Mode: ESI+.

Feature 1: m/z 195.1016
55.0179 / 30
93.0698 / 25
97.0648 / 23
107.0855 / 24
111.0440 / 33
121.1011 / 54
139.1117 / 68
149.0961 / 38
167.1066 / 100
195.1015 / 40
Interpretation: Ion formula C11H15O3+; adduct and structure open. RT = 7.7 min.
Peaks:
- m/z 195.1015 precursor
- m/z 167.1066 C10H15O2+
- m/z 149.0961 C10H13O+
- m/z 139.1117 C9H15O+
- m/z 111.0440 C6H7O2+
- m/z 107.0855 C8H11+
- m/z 97.0648 C6H9O+
- m/z 93.0698 C7H9+
- m/z 55.0179 C3H3O+

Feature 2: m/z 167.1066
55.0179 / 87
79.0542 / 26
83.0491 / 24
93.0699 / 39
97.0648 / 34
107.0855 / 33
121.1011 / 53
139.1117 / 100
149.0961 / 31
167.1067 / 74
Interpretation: Ion formula C10H15O2+; adduct and structure open. Possibly an in-source product of scan 1. RT = 7.7 min.
Peaks:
- m/z 167.1067 precursor
- m/z 149.0961 C10H13O+
- m/z 139.1117 C9H15O+
- m/z 107.0855 C8H11+
- m/z 97.0648 C6H9O+
- m/z 93.0699 C7H9+
- m/z 83.0491 C5H7O+
- m/z 79.0542 C6H7+
- m/z 55.0179 C3H3O+

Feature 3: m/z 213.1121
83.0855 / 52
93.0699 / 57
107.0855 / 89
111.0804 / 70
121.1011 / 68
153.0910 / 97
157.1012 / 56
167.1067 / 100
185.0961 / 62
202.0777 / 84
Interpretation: Ion formula C11H17O4+; adduct and structure open. RT = 7.7 min.
Peaks:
- m/z 167.1067 C10H15O2+
- m/z 153.0910 C9H13O2+
- m/z 111.0804 C7H11O+
- m/z 107.0855 C8H11+
- m/z 93.0699 C7H9+
- m/z 83.0855 C6H11+

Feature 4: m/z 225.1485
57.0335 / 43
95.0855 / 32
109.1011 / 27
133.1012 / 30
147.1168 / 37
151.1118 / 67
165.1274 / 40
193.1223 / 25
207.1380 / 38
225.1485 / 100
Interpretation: C13H21O3+; most likely C13H20O3 as [M+H]+. No structure assigned. RT = 7.7 min.
Peaks:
- m/z 225.1485 precursor
- m/z 207.1380 C13H19O2+
- m/z 193.1223 C12H17O2+
- m/z 165.1274 C11H17O+
- m/z 151.1118 C10H15O+
- m/z 147.1168 C11H15+
- m/z 133.1012 C10H13+
- m/z 109.1011 C8H13+
- m/z 95.0855 C7H11+
- m/z 57.0335 C3H5O+

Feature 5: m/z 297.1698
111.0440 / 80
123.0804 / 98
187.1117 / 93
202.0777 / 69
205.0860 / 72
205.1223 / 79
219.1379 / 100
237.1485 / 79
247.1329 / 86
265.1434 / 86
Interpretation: Ion formula C16H25O5+; adduct and structure open. RT = 7.8 min.
Peaks:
- m/z 265.1434 C15H21O4+
- m/z 247.1329 C15H19O3+
- m/z 237.1485 C14H21O3+
- m/z 219.1379 C14H19O2+
- m/z 205.1223 C13H17O2+
- m/z 187.1117 C13H15O+
- m/z 111.0440 C6H7O2+

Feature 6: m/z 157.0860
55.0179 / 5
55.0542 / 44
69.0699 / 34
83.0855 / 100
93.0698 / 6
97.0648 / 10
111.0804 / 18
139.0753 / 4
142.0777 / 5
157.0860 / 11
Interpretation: Ion formula C8H13O3+; adduct and structure open. Possibly formed in the source. RT = 7.8 min.
Peaks:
- m/z 157.0860 precursor
- m/z 139.0753 C8H11O2+
- m/z 111.0804 C7H11O+
- m/z 97.0648 C6H9O+
- m/z 93.0698 C7H9+
- m/z 83.0855 C6H11+
- m/z 69.0699 C5H9+
- m/z 55.0542 C4H7+
- m/z 55.0179 C3H3O+

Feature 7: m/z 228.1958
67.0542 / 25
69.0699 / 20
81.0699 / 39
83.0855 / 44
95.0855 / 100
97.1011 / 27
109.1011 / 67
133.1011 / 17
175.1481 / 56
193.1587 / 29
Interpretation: Ion formula C13H26NO2+; adduct and structure open. Class: Fatty Acyls. RT = 7.8 min.
Peaks:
- m/z 193.1587 C13H21O+
- m/z 175.1481 C13H19+
- m/z 133.1011 C10H13+
- m/z 109.1011 C8H13+
- m/z 97.1011 C7H13+
- m/z 95.0855 C7H11+
- m/z 83.0855 C6H11+
- m/z 81.0699 C6H9+
- m/z 69.0699 C5H9+
- m/z 67.0542 C5H7+

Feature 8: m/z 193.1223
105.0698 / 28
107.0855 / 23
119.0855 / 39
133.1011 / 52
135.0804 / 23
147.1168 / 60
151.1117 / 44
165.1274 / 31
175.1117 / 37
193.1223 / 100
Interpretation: Ion formula C12H17O2+; adduct and structure open. RT = 7.8 min.
Peaks:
- m/z 193.1223 precursor
- m/z 175.1117 C12H15O+
- m/z 165.1274 C11H17O+
- m/z 151.1117 C10H15O+
- m/z 147.1168 C11H15+
- m/z 135.0804 C9H11O+
- m/z 133.1011 C10H13+
- m/z 119.0855 C9H11+
- m/z 107.0855 C8H11+
- m/z 105.0698 C8H9+

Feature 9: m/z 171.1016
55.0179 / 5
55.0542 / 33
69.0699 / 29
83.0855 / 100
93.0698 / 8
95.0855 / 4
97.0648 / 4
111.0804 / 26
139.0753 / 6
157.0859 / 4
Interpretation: Ion formula C9H15O3+; adduct and structure open. RT = 7.8 min.
Peaks:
- m/z 157.0859 C8H13O3+
- m/z 139.0753 C8H11O2+
- m/z 111.0804 C7H11O+
- m/z 97.0648 C6H9O+
- m/z 95.0855 C7H11+
- m/z 93.0698 C7H9+
- m/z 83.0855 C6H11+
- m/z 69.0699 C5H9+
- m/z 55.0542 C4H7+
- m/z 55.0179 C3H3O+

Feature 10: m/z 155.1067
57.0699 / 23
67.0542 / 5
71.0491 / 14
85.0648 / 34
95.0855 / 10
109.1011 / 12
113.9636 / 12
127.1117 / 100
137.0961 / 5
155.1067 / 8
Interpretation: Ion formula C9H15O2+; adduct and structure open. RT = 7.8 min.
Peaks:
- m/z 155.1067 precursor
- m/z 127.1117 C8H15O+
- m/z 109.1011 C8H13+
- m/z 95.0855 C7H11+
- m/z 85.0648 C5H9O+
- m/z 71.0491 C4H7O+
- m/z 67.0542 C5H7+
- m/z 57.0699 C4H9+

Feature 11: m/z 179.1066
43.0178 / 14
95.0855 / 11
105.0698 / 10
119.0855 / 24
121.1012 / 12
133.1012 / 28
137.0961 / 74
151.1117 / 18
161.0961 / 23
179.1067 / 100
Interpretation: Ion formula C11H15O2+; adduct and structure open. Class: Organooxygen compounds. RT = 7.8 min.
Peaks:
- m/z 179.1067 precursor
- m/z 161.0961 C11H13O+
- m/z 151.1117 C10H15O+
- m/z 133.1012 C10H13+
- m/z 119.0855 C9H11+
- m/z 105.0698 C8H9+
- m/z 95.0855 C7H11+
- m/z 43.0178 C2H3O+

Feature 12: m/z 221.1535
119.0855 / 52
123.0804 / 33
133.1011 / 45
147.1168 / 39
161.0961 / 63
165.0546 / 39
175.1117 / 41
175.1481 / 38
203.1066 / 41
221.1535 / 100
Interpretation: Ion formula C14H21O2+; adduct and structure open. RT = 7.8 min.
Peaks:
- m/z 221.1535 precursor
- m/z 175.1481 C13H19+
- m/z 175.1117 C12H15O+
- m/z 161.0961 C11H13O+
- m/z 147.1168 C11H15+
- m/z 133.1011 C10H13+
- m/z 119.0855 C9H11+

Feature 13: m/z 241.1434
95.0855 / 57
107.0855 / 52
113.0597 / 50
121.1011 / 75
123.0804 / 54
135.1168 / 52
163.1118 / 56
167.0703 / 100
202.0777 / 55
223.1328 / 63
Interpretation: C13H21O4+; most likely C13H20O4 as [M+H]+. No structure assigned. RT = 7.8 min.
Peaks:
- m/z 223.1328 C13H19O3+
- m/z 167.0703 C9H11O3+
- m/z 163.1118 C11H15O+
- m/z 135.1168 C10H15+
- m/z 113.0597 C6H9O2+
- m/z 107.0855 C8H11+
- m/z 95.0855 C7H11+

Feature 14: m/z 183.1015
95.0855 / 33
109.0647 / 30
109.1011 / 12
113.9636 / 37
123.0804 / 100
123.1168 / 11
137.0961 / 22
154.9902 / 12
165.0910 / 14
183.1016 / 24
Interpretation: Ion formula C10H15O3+; adduct and structure open. RT = 7.8 min.
Peaks:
- m/z 183.1016 precursor
- m/z 165.0910 C10H13O2+
- m/z 109.1011 C8H13+
- m/z 109.0647 C7H9O+
- m/z 95.0855 C7H11+

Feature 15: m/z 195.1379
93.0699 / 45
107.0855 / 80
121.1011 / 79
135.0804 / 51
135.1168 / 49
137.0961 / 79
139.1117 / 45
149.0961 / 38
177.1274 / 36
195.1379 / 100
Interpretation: Ion formula C12H19O2+; adduct and structure open. RT = 7.8 min.
Peaks:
- m/z 195.1379 precursor
- m/z 177.1274 C12H17O+
- m/z 149.0961 C10H13O+
- m/z 139.1117 C9H15O+
- m/z 135.1168 C10H15+
- m/z 135.0804 C9H11O+
- m/z 107.0855 C8H11+
- m/z 93.0699 C7H9+

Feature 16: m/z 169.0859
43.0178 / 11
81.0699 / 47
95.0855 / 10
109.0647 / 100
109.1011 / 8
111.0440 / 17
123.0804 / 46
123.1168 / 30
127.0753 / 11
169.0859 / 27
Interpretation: Ion formula C9H13O3+; adduct and structure open. RT = 7.8 min.
Peaks:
- m/z 169.0859 precursor
- m/z 127.0753 C7H11O2+
- m/z 111.0440 C6H7O2+
- m/z 109.0647 C7H9O+
- m/z 95.0855 C7H11+
- m/z 81.0699 C6H9+
- m/z 43.0178 C2H3O+

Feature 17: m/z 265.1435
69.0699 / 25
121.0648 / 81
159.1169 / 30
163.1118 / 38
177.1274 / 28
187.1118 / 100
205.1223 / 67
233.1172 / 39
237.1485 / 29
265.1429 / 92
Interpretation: Ion formula C15H21O4+; adduct and structure open. RT = 7.8 min.
Peaks:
- m/z 265.1429 precursor
- m/z 237.1485 C14H21O3+
- m/z 233.1172 C14H17O3+
- m/z 205.1223 C13H17O2+
- m/z 187.1118 C13H15O+
- m/z 177.1274 C12H17O+
- m/z 163.1118 C11H15O+
- m/z 159.1169 C12H15+
- m/z 121.0648 C8H9O+
- m/z 69.0699 C5H9+

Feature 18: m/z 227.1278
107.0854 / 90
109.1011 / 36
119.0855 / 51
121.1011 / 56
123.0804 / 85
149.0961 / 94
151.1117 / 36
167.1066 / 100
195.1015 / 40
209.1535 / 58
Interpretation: C12H19O4+; most likely C12H18O4 as [M+H]+. No structure assigned. RT = 7.8 min.
Peaks:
- m/z 195.1015 C11H15O3+
- m/z 167.1066 C10H15O2+
- m/z 151.1117 C10H15O+
- m/z 149.0961 C10H13O+
- m/z 119.0855 C9H11+
- m/z 109.1011 C8H13+
- m/z 107.0854 C8H11+

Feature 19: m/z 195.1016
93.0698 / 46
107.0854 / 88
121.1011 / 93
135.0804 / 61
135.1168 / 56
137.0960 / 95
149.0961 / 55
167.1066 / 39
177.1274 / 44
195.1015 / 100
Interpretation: Ion formula C11H15O3+; adduct and structure open. RT = 7.8 min.
Peaks:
- m/z 195.1015 precursor
- m/z 167.1066 C10H15O2+
- m/z 149.0961 C10H13O+
- m/z 135.0804 C9H11O+
- m/z 107.0854 C8H11+
- m/z 93.0698 C7H9+

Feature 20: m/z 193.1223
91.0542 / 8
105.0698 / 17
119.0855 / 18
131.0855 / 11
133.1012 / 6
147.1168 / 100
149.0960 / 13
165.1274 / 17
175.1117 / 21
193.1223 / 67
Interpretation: Ion formula C12H17O2+; adduct and structure open. RT = 7.9 min.
Peaks:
- m/z 193.1223 precursor
- m/z 175.1117 C12H15O+
- m/z 165.1274 C11H17O+
- m/z 149.0960 C10H13O+
- m/z 147.1168 C11H15+
- m/z 133.1012 C10H13+
- m/z 131.0855 C10H11+
- m/z 119.0855 C9H11+
- m/z 105.0698 C8H9+
- m/z 91.0542 C7H7+

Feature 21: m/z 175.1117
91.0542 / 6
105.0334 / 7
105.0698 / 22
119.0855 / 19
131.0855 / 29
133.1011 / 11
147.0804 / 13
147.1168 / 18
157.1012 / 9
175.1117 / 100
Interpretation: Ion formula C12H15O+; adduct and structure open. RT = 7.9 min.
Peaks:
- m/z 175.1117 precursor
- m/z 157.1012 C12H13+
- m/z 147.1168 C11H15+
- m/z 147.0804 C10H11O+
- m/z 133.1011 C10H13+
- m/z 131.0855 C10H11+
- m/z 119.0855 C9H11+
- m/z 105.0698 C8H9+
- m/z 105.0334 C7H5O+
- m/z 91.0542 C7H7+

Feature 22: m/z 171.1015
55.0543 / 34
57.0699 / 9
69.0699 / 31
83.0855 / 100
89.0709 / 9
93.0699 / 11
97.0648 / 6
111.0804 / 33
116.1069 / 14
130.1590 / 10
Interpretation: Ion formula C9H15O3+; adduct and structure open. RT = 7.9 min.
Peaks:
- m/z 111.0804 C7H11O+
- m/z 97.0648 C6H9O+
- m/z 93.0699 C7H9+
- m/z 83.0855 C6H11+
- m/z 69.0699 C5H9+
- m/z 57.0699 C4H9+
- m/z 55.0543 C4H7+

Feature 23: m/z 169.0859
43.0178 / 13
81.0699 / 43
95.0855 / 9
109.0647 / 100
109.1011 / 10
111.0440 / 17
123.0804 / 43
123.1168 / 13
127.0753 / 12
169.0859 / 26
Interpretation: Ion formula C9H13O3+; adduct and structure open. RT = 7.9 min.
Peaks:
- m/z 169.0859 precursor
- m/z 127.0753 C7H11O2+
- m/z 111.0440 C6H7O2+
- m/z 109.0647 C7H9O+
- m/z 95.0855 C7H11+
- m/z 81.0699 C6H9+
- m/z 43.0178 C2H3O+

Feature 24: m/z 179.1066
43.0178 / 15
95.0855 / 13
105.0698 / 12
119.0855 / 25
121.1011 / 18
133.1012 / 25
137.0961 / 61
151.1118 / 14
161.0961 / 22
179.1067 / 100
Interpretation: Ion formula C11H15O2+; adduct and structure open. Class: Organooxygen compounds. RT = 7.9 min.
Peaks:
- m/z 179.1067 precursor
- m/z 161.0961 C11H13O+
- m/z 151.1118 C10H15O+
- m/z 133.1012 C10H13+
- m/z 119.0855 C9H11+
- m/z 105.0698 C8H9+
- m/z 95.0855 C7H11+
- m/z 43.0178 C2H3O+

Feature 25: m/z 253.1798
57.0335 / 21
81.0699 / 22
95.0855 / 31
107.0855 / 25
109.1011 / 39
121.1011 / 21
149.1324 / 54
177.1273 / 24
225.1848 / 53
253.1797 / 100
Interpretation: Ion formula C15H25O3+; adduct and structure open. RT = 8.0 min.
Peaks:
- m/z 253.1797 precursor
- m/z 225.1848 C14H25O2+
- m/z 177.1273 C12H17O+
- m/z 149.1324 C11H17+
- m/z 109.1011 C8H13+
- m/z 107.0855 C8H11+
- m/z 95.0855 C7H11+
- m/z 81.0699 C6H9+
- m/z 57.0335 C3H5O+

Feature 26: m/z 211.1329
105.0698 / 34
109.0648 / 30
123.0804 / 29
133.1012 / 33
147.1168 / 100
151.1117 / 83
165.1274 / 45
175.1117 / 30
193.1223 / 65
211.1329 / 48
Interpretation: C12H19O3+; most likely C12H18O3 as [M+H]+. No structure assigned. RT = 8.0 min.
Peaks:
- m/z 211.1329 precursor
- m/z 193.1223 C12H17O2+
- m/z 175.1117 C12H15O+
- m/z 165.1274 C11H17O+
- m/z 151.1117 C10H15O+
- m/z 147.1168 C11H15+
- m/z 133.1012 C10H13+
- m/z 109.0648 C7H9O+
- m/z 105.0698 C8H9+

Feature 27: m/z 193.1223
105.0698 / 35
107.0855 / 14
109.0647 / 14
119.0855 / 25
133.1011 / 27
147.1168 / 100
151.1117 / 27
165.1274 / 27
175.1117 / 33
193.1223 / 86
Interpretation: Ion formula C12H17O2+; adduct and structure open. RT = 8.0 min.
Peaks:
- m/z 193.1223 precursor
- m/z 175.1117 C12H15O+
- m/z 165.1274 C11H17O+
- m/z 151.1117 C10H15O+
- m/z 147.1168 C11H15+
- m/z 133.1011 C10H13+
- m/z 119.0855 C9H11+
- m/z 109.0647 C7H9O+
- m/z 107.0855 C8H11+
- m/z 105.0698 C8H9+

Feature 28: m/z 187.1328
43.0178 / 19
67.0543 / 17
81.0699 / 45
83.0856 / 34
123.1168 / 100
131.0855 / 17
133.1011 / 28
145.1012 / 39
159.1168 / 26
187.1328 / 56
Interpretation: Ion formula C10H19O3+; adduct and structure open. Possibly formed in the source. RT = 8.0 min.
Peaks:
- m/z 187.1328 precursor
- m/z 133.1011 C10H13+
- m/z 123.1168 C9H15+
- m/z 83.0856 C6H11+
- m/z 81.0699 C6H9+
- m/z 67.0543 C5H7+
- m/z 43.0178 C2H3O+

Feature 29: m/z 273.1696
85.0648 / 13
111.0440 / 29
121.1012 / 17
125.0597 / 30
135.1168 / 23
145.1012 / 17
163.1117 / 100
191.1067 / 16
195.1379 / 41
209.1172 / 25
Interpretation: C14H25O5+; most likely C14H24O5 as [M+H]+. No structure assigned. RT = 8.0 min.
Peaks:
- m/z 209.1172 C12H17O3+
- m/z 195.1379 C12H19O2+
- m/z 191.1067 C12H15O2+
- m/z 163.1117 C11H15O+
- m/z 145.1012 C11H13+
- m/z 135.1168 C10H15+
- m/z 125.0597 C7H9O2+
- m/z 111.0440 C6H7O2+
- m/z 85.0648 C5H9O+

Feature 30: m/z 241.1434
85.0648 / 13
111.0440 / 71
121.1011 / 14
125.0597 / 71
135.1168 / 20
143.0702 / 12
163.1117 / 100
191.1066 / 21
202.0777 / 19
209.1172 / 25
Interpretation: Ion formula C13H21O4+; adduct and structure open. RT = 8.0 min.
Peaks:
- m/z 209.1172 C12H17O3+
- m/z 191.1066 C12H15O2+
- m/z 163.1117 C11H15O+
- m/z 143.0702 C7H11O3+
- m/z 135.1168 C10H15+
- m/z 125.0597 C7H9O2+
- m/z 111.0440 C6H7O2+
- m/z 85.0648 C5H9O+

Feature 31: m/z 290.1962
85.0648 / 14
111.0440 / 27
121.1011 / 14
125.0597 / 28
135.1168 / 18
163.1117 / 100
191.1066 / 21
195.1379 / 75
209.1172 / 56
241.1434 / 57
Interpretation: Ion formula C14H28NO5+; adduct and structure open. RT = 8.0 min.
Peaks:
- m/z 241.1434 C13H21O4+
- m/z 209.1172 C12H17O3+
- m/z 195.1379 C12H19O2+
- m/z 191.1066 C12H15O2+
- m/z 163.1117 C11H15O+
- m/z 135.1168 C10H15+
- m/z 125.0597 C7H9O2+
- m/z 111.0440 C6H7O2+
- m/z 85.0648 C5H9O+

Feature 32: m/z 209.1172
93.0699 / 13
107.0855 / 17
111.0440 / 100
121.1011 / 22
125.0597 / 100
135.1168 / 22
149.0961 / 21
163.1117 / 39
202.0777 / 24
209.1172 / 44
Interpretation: Ion formula C12H17O3+; adduct and structure open. RT = 8.0 min.
Peaks:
- m/z 209.1172 precursor
- m/z 163.1117 C11H15O+
- m/z 149.0961 C10H13O+
- m/z 135.1168 C10H15+
- m/z 125.0597 C7H9O2+
- m/z 111.0440 C6H7O2+
- m/z 107.0855 C8H11+
- m/z 93.0699 C7H9+

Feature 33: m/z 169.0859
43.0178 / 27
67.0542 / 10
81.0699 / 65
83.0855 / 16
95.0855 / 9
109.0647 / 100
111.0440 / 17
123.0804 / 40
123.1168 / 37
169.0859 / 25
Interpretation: Ion formula C9H13O3+; adduct and structure open. RT = 8.0 min.
Peaks:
- m/z 169.0859 precursor
- m/z 111.0440 C6H7O2+
- m/z 109.0647 C7H9O+
- m/z 95.0855 C7H11+
- m/z 83.0855 C6H11+
- m/z 81.0699 C6H9+
- m/z 67.0542 C5H7+
- m/z 43.0178 C2H3O+

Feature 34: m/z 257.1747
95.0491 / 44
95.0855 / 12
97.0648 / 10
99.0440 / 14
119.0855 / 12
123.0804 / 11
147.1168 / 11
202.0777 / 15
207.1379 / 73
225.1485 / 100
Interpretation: Ion formula C14H25O4+; adduct and structure open. RT = 8.0 min.
Peaks:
- m/z 225.1485 C13H21O3+
- m/z 207.1379 C13H19O2+
- m/z 147.1168 C11H15+
- m/z 119.0855 C9H11+
- m/z 99.0440 C5H7O2+
- m/z 97.0648 C6H9O+
- m/z 95.0855 C7H11+
- m/z 95.0491 C6H7O+

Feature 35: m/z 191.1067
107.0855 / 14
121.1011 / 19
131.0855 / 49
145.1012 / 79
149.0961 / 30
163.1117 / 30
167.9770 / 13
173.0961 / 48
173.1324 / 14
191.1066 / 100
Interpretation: Ion formula C12H15O2+; adduct and structure open. RT = 8.0 min.
Peaks:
- m/z 191.1066 precursor
- m/z 173.0961 C12H13O+
- m/z 163.1117 C11H15O+
- m/z 149.0961 C10H13O+
- m/z 145.1012 C11H13+
- m/z 131.0855 C10H11+
- m/z 107.0855 C8H11+

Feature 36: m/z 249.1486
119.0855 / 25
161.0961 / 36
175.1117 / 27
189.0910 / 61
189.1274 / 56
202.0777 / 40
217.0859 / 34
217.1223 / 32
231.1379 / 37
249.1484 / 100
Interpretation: Ion formula C15H21O3+; adduct and structure open. RT = 8.0 min.
Peaks:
- m/z 249.1484 precursor
- m/z 231.1379 C15H19O2+
- m/z 217.1223 C14H17O2+
- m/z 189.1274 C13H17O+
- m/z 189.0910 C12H13O2+
- m/z 175.1117 C12H15O+
- m/z 161.0961 C11H13O+
- m/z 119.0855 C9H11+

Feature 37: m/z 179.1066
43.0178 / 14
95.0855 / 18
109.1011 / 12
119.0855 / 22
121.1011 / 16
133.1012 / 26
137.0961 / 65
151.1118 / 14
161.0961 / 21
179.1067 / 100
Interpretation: Ion formula C11H15O2+; adduct and structure open. Class: Organooxygen compounds. RT = 8.0 min.
Peaks:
- m/z 179.1067 precursor
- m/z 161.0961 C11H13O+
- m/z 151.1118 C10H15O+
- m/z 133.1012 C10H13+
- m/z 119.0855 C9H11+
- m/z 109.1011 C8H13+
- m/z 95.0855 C7H11+
- m/z 43.0178 C2H3O+

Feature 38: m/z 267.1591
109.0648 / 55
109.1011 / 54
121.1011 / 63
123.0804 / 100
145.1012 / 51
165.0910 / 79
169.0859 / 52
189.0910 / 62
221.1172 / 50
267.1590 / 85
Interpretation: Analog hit: parthenolide | C=C1C(=O)OC2C1CCC(C)=CCCC1(C)OC21 | [M+H]+ | delta +18.0106 | +H2O. Ion formula C15H23O4+. Treat the relationship as a lead only. RT = 8.0 min.
Peaks:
- m/z 267.1590 precursor
- m/z 221.1172 C13H17O3+
- m/z 189.0910 C12H13O2+
- m/z 169.0859 C9H13O3+
- m/z 165.0910 C10H13O2+
- m/z 145.1012 C11H13+
- m/z 109.1011 C8H13+
- m/z 109.0648 C7H9O+

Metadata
Mass spectrometer: Orbitrap Exploris 120
Preparation in this study: Positive mode LC-MS/MS on an Orbitrap Exploris 120, data-dependent MS2 acquisition.
Run details: method: positive mode, MS2, Orbitrap Exploris 120; material: marine dissolved organic matter
Dataset: DOM Interlab LCMS Study - Lab 19
